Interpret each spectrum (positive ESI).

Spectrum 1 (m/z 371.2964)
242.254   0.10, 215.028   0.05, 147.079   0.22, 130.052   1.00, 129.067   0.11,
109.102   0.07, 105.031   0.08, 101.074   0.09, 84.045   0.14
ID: C20H39N2O4+; most likely C20H38N2O4 as [M+H]+. No structure assigned. Class: Carboxylic acids and derivatives. Estimated probability 0.98. RT = 395 s.
Annotated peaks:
  84.045 C4H6NO+
  105.031 C2H5N2O3+
  109.102 C8H13+
  129.067 C5H9N2O2+
  130.052 C5H8NO3+
  147.079 C10H11O+
Ranked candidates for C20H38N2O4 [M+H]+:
  5-amino-5-oxo-2-(pentadecanoylamino)pentanoic acid, CCCCCCCCCCCCCCC(=O)NC(CCC(N)=O)C(=O)O (in silico): 9%
  none of these: 91%

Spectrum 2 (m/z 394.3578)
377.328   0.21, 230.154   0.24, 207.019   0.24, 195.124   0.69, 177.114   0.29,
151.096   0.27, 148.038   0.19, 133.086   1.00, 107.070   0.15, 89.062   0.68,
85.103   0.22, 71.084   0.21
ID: C21H48NO5+; most likely C21H44O5 as [M+NH4]+. No structure assigned. Class: Organooxygen compounds. Estimated probability 0.94. RT = 452 s.
Annotated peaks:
  71.084 C5H11+
  85.103 C6H13+
  107.070 C4H11O3+
  151.096 C6H15O4+
  195.124 C8H19O5+
  377.328 C21H45O5+
Ranked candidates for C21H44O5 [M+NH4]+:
  2-[2-[2-(2-tridecoxyethoxy)ethoxy]ethoxy]ethanol, CCCCCCCCCCCCCOCCOCCOCCOCCO: 13%
  2-[2-[2-(2-tridecan-7-yloxyethoxy)ethoxy]ethoxy]ethanol, CCCCCCC(CCCCCC)OCCOCCOCCOCCO: 6%
  CCCCCCCCCCCC(C)OCCOCCOCCOCCO (in silico): 4%
  none of these: 77%

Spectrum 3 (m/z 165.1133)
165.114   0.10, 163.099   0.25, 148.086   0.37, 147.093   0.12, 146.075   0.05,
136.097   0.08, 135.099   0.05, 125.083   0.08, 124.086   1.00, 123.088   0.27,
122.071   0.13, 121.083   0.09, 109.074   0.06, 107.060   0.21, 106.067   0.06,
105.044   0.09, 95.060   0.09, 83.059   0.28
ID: Best ion formula, uncertain: C8H13N4+. Estimated probability 0.81. RT = 730 s.
Annotated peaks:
  83.059 C4H7N2+
  95.060 C5H7N2+
  105.044 C6H5N2+
  107.060 C6H7N2+
  109.074 C6H9N2+
  122.071 C6H8N3+
  124.086 C6H10N3+
  125.083 C5H9N4+
  148.086 C8H10N3+
  165.114 C8H13N4+ precursor

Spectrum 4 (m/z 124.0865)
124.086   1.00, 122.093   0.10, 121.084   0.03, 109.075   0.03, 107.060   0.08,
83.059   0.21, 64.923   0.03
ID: The ion is C6H10N3+. Estimated probability 1.00. RT = 731 s.
Annotated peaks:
  83.059 C4H7N2+
  107.060 C6H7N2+
  124.086 C6H10N3+ precursor

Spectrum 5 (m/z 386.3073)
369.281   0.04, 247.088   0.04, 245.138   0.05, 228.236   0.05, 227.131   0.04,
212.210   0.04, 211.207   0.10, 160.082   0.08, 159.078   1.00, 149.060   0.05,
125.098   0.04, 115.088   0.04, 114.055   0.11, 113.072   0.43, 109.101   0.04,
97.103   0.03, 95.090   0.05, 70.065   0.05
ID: C20H40N3O4+; most likely C20H39N3O4 as [M+H]+. No structure assigned. Estimated probability 0.94. RT = 370 s.
Annotated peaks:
  70.065 C4H8N+
  113.072 C5H9N2O+
  114.055 C5H8NO2+
  115.088 C5H11N2O+
  125.098 C8H13O+
  149.060 C9H9O2+
  159.078 C6H11N2O3+
  211.207 C14H27O+

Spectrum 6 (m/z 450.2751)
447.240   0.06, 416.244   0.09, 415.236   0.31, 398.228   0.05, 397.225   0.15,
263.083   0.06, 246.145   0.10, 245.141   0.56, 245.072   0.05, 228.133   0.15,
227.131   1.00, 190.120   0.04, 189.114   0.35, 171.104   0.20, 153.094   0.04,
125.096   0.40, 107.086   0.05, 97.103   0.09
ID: The ion is C21H40NO9+. Estimated probability 1.00. RT = 293 s.
Annotated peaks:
  97.103 C7H13+
  107.086 C8H11+
  125.096 C8H13O+
  189.114 C9H17O4+
  397.225 C21H33O7+
  415.236 C21H35O8+

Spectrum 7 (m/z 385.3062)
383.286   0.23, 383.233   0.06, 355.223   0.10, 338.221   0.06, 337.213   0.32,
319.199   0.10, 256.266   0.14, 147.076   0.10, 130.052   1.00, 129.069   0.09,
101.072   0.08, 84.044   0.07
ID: [M+H]+, C21H40N2O4, CCCCCCCCCCCCCCCC(=O)NC(CCC(N)=O)C(=O)O, Gln-C16:0 [level 2] Chain isomers are possible. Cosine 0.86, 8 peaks. RT = 415 s.
Annotated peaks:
  84.044 C4H6NO+
  101.072 C4H9N2O+
  129.069 C10H9+
  147.076 C5H11N2O3+
  256.266 C16H34NO+

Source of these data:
Organism or sample type: Homo sapiens
Mass spectrometer: maXis
Study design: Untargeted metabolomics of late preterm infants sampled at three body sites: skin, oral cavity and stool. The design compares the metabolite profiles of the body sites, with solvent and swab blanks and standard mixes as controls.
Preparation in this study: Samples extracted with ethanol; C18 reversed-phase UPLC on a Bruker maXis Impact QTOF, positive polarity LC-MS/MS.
Method: C18 RP-UPLC maXis Impact positive mode
Clinical group: healthy late preterm infant
Material: skin swab
